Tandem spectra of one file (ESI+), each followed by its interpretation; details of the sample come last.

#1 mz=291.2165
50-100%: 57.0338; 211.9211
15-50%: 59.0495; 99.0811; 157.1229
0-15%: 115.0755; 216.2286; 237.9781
C15H31O5+; most likely C15H30O5 as [M+H]+. No structure assigned. Class: Organooxygen compounds. Estimated probability 0.95. Observed at 2.8 min.
Chance of each structure for C15H30O5 [M+H]+: C=CCOCC(C)OCC(C)OCC(C)OCC(C)O 30%; 2-[2-[2-(2-prop-2-enoxypropoxy)propoxy]propoxy]propan-1-ol, C=CCOC(C)COC(C)COC(C)COC(C)CO 12%; other 58%
Peaks: m/z 157.1229 C9H17O2+; m/z 115.0755 C6H11O2+; m/z 99.0811 C6H11O+; m/z 59.0495 C3H7O+; m/z 57.0338 C3H5O+

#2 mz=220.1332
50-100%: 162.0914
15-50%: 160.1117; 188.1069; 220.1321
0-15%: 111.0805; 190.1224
Composition C13H18NO2+; not identified further. Estimated probability 0.93. Observed at 2.8 min.
Peaks: m/z 220.1321 C13H18NO2+ precursor; m/z 190.1224 C12H16NO+ loss of CH2O; m/z 188.1069 C12H14NO+ loss of CH4O; m/z 162.0914 C10H12NO+ loss of C3H6O; m/z 160.1117 C11H14N+ loss of C2H4O2

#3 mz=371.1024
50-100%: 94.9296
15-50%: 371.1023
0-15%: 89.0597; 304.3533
Not annotated. Observed at 2.8 min.

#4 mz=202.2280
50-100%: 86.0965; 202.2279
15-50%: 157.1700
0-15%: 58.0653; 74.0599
Composition C11H28N3+; not identified further. Class: Organonitrogen compounds. Estimated probability 1.00. Observed at 2.8 min.
Chance of each structure for C11H27N3 [M+H]+: 2,6,10-Trimethyl-2,6,10-triazaundecane, CN(C)CCCN(C)CCCN(C)C 37%; other 63%
Peaks: m/z 202.2279 C11H28N3+ precursor; m/z 157.1700 C9H21N2+ loss of C2H7N; m/z 86.0965 C5H12N+; m/z 58.0653 C3H8N+

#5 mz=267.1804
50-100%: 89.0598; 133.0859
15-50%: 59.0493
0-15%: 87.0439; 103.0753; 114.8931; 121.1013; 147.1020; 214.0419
C12H27O6+; most likely C12H26O6 as [M+H]+. No structure assigned. Class: Organooxygen compounds. Estimated probability 0.97. Observed at 2.9 min.
Chance of each structure for C12H26O6 [M+H]+: CC(O)COCCOCCOCCOCC(C)O 8%; CC(CO)OCCOCCOCCOC(C)CO 5%; OCCCOCCOCCOCCOCCCO 5%; CC(CO)OCC(C)OCCOCCOCCO (in silico) 4%; CC(O)COC(C)COCCOCCOCCO (in silico) 3%; other 75%
Peaks: m/z 147.1020 C7H15O3+; m/z 133.0859 C6H13O3+; m/z 121.1013 C9H13+; m/z 103.0753 C5H11O2+; m/z 89.0598 C4H9O2+; m/z 87.0439 C4H7O2+; m/z 59.0493 C3H7O+

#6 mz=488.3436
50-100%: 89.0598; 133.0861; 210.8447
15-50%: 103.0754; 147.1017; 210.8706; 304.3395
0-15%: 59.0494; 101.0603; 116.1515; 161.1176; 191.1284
C22H50NO10+; most likely C22H46O10 as [M+NH4]+. No structure assigned. Class: Organooxygen compounds. Estimated probability 0.94. Observed at 3.0 min.
Chance of each structure for C22H46O10 [M+NH4]+: CCCOCCOCCOCCOCCOCCOCCOCCOCCOCCOC 28%; COCCOCCOCCOCCOCCOCCOCCOCCOCCOC(C)C 11%; other 61%
Peaks: m/z 191.1284 C9H19O4+; m/z 161.1176 C8H17O3+; m/z 147.1017 C7H15O3+; m/z 133.0861 C6H13O3+; m/z 103.0754 C5H11O2+; m/z 101.0603 C5H9O2+; m/z 89.0598 C4H9O2+; m/z 59.0494 C3H7O+

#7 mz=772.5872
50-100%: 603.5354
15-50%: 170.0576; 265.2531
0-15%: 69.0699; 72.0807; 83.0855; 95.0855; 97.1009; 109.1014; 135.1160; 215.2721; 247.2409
C43H83NO8P+; most likely C43H82NO8P as [M+H]+. No structure assigned. Class: Glycerophospholipids. Estimated probability 0.96. Observed at 3.1 min.
Chance of each structure for C43H82NO8P [M+H]+: CCCCCCCCC=CCCCCCCCC(=O)OCC(COP(=O)(O)OCCN(C)C)OC(=O)CCCCCCCC=CCCCCCCCC 12%; other 88%
Peaks: m/z 603.5354 C39H71O4+; m/z 265.2531 C18H33O+; m/z 170.0576 C4H13NO4P+; m/z 95.0855 C7H11+; m/z 83.0855 C6H11+; m/z 72.0807 C4H10N+

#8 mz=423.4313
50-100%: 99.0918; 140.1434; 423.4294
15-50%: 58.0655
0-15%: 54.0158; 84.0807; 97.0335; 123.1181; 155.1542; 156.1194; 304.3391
C27H55N2O+; most likely C27H54N2O as [M+H]+. No structure assigned. Estimated probability 0.92. Observed at 3.4 min.
Chance of each structure for C27H54N2O [M+H]+: N-(2,2,6,6-tetramethylpiperidin-4-yl)octadecanamide, CCCCCCCCCCCCCCCCCC(=O)NC1CC(C)(C)NC(C)(C)C1 39%; other 61%
Peaks: m/z 423.4294 C27H55N2O+ precursor; m/z 155.1542 C9H19N2+; m/z 140.1434 C9H18N+; m/z 99.0918 C5H11N2+; m/z 84.0807 C5H10N+; m/z 58.0655 C3H8N+

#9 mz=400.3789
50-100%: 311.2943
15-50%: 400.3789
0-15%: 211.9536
Composition C24H50NO3+; not identified further. Estimated probability 0.94. Observed at 3.5 min.
Peaks: m/z 400.3789 C24H50NO3+ precursor; m/z 311.2943 C20H39O2+ loss of C4H11NO

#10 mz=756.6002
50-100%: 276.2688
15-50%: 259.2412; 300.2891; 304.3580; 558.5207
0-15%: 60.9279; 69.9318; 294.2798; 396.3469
C43H82NO9+; most likely C43H81NO9 as [M+H]+. No structure assigned. Class: Sphingolipids. Estimated probability 0.93. Observed at 3.5 min.
Peaks: m/z 396.3469 C24H46NO3+; m/z 300.2891 C18H38NO2+; m/z 294.2798 C19H36NO+; m/z 276.2688 C19H34N+; m/z 259.2412 C19H31+

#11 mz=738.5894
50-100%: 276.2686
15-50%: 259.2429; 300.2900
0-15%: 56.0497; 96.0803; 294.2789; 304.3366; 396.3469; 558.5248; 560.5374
C43H80NO8+; most likely C43H79NO8 as [M+H]+. No structure assigned. Class: Sphingolipids. Estimated probability 0.97. Observed at 3.5 min.
Peaks: m/z 558.5248 C37H68NO2+; m/z 300.2900 C18H38NO2+; m/z 294.2789 C19H36NO+; m/z 276.2686 C19H34N+; m/z 259.2429 C19H31+; m/z 96.0803 C6H10N+

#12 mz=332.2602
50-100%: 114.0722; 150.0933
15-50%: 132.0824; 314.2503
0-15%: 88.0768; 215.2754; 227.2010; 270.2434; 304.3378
Not annotated. Observed at 3.5 min.

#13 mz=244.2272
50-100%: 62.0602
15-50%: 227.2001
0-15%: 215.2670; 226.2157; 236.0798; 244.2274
N-acylethanolamine; NAE 12:0; C14H29NO2; [M+H]+. Observed at 3.5 min.
Peaks: m/z 244.2274 C14H30NO2+ precursor; m/z 227.2001 C14H27O2+ loss of NH3; m/z 62.0602 C2H8NO+

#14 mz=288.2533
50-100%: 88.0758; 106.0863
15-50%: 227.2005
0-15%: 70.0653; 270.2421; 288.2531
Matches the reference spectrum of Lauryl diethanolamide. Formula C16H33NO3, ion [M+H]+, structure CCCCCCCCCCCC(=O)N(CCO)CCO. Chain, branch and double-bond positions are not determined. Class: Lipids and lipid-like molecules / Fatty Acyls. Observed at 3.7 min.
Peaks: m/z 288.2531 C16H34NO3+ precursor; m/z 270.2421 C16H32NO2+ loss of H2O; m/z 227.2005 C14H27O2+ loss of C2H7NO; m/z 106.0863 C4H12NO2+; m/z 88.0758 C4H10NO+; m/z 70.0653 C4H8N+

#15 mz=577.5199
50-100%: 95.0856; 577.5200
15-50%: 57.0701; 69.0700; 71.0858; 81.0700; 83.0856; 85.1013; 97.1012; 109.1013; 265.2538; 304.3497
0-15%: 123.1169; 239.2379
Composition C37H69O4+; not identified further. Class: Glycerolipids. Estimated probability 1.00. Observed at 3.7 min.
Peaks: m/z 577.5200 C37H69O4+ precursor; m/z 265.2538 C18H33O+; m/z 239.2379 C16H31O+; m/z 123.1169 C9H15+; m/z 109.1013 C8H13+; m/z 97.1012 C7H13+; m/z 95.0856 C7H11+; m/z 85.1013 C6H13+; m/z 83.0856 C6H11+; m/z 81.0700 C6H9+; m/z 71.0858 C5H11+; m/z 69.0700 C5H9+; m/z 57.0701 C4H9+

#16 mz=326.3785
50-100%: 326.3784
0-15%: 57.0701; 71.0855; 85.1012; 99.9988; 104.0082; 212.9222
Composition C22H48N+; not identified further. Class: Organonitrogen compounds. Estimated probability 0.99. Observed at 3.9 min.
Peaks: m/z 326.3784 C22H48N+ precursor; m/z 85.1012 C6H13+; m/z 71.0855 C5H11+; m/z 57.0701 C4H9+

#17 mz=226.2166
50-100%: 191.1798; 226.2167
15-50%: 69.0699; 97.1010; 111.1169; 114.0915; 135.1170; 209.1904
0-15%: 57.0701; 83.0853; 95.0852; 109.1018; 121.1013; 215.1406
Composition C14H28NO+; not identified further. Class: Fatty Acyls. Estimated probability 1.00. Observed at 4.0 min.
Peaks: m/z 226.2167 C14H28NO+ precursor; m/z 209.1904 C14H25O+ loss of NH3; m/z 191.1798 C14H23+ loss of H2O + NH3; m/z 121.1013 C9H13+; m/z 114.0915 C6H12NO+; m/z 111.1169 C8H15+; m/z 109.1018 C8H13+; m/z 97.1010 C7H13+; m/z 95.0852 C7H11+; m/z 83.0853 C6H11+; m/z 69.0699 C5H9+; m/z 57.0701 C4H9+

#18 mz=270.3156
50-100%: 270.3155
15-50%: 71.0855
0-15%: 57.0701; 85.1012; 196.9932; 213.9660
Composition C18H40N+; not identified further. Class: Organonitrogen compounds. Estimated probability 1.00. Observed at 4.1 min.
Peaks: m/z 270.3155 C18H40N+ precursor; m/z 85.1012 C6H13+; m/z 71.0855 C5H11+; m/z 57.0701 C4H9+

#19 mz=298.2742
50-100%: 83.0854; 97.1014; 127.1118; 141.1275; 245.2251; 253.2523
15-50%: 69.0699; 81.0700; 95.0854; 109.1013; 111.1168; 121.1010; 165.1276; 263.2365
Composition C18H36NO2+; not identified further. Estimated probability 1.00. Observed at 4.3 min.
Peaks: m/z 263.2365 C18H31O+ loss of H2O + NH3; m/z 253.2523 C17H33O+ loss of CH3NO; m/z 141.1275 C9H17O+; m/z 127.1118 C8H15O+; m/z 121.1010 C9H13+; m/z 111.1168 C8H15+; m/z 109.1013 C8H13+; m/z 97.1014 C7H13+; m/z 95.0854 C7H11+; m/z 83.0854 C6H11+; m/z 81.0700 C6H9+; m/z 69.0699 C5H9+

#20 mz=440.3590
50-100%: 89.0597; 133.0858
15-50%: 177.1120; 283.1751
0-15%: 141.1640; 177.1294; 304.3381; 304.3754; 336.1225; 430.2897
C22H50NO7+; most likely C22H46O7 as [M+NH4]+. No structure assigned. Class: Organooxygen compounds. Estimated probability 0.96. Observed at 4.6 min.
Chance of each structure for C22H46O7 [M+NH4]+: CCCCCCCCC(C)OCCOCCOCCOCCOCCOCCO (in silico) 9%; CCCCCCCCCCOCCOCCOCCOCCOCCOCCO 7%; CCCCCCC(CCC)OCCOCCOCCOCCOCCOCCO 4%; CCCCCC(CCCC)OCCOCCOCCOCCOCCOCCO 3%; CCCCCCCC(CC)OCCOCCOCCOCCOCCOCCO (in silico) 3%; other 74%
Peaks: m/z 283.1751 C12H27O7+; m/z 177.1120 C8H17O4+; m/z 141.1640 C10H21+; m/z 133.0858 C6H13O3+; m/z 89.0597 C4H9O2+

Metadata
Species: Komagataella phaffii
Instrument: Q Exactive HF
Preparation in this study: Yeast lipid extract; 2D LC with HILIC (BEH Amide) void volume passed to RP (HSS T3) column; Q Exactive HF, data-dependent MS/MS, positive mode.
Run details: material: yeast cells lipid extract; method: 2D HILIC-RP LC-MS/MS, positive mode, Q Exactive HF, data-dependent
Dataset: Komagataella phaffii lipids 2D RP HILIC
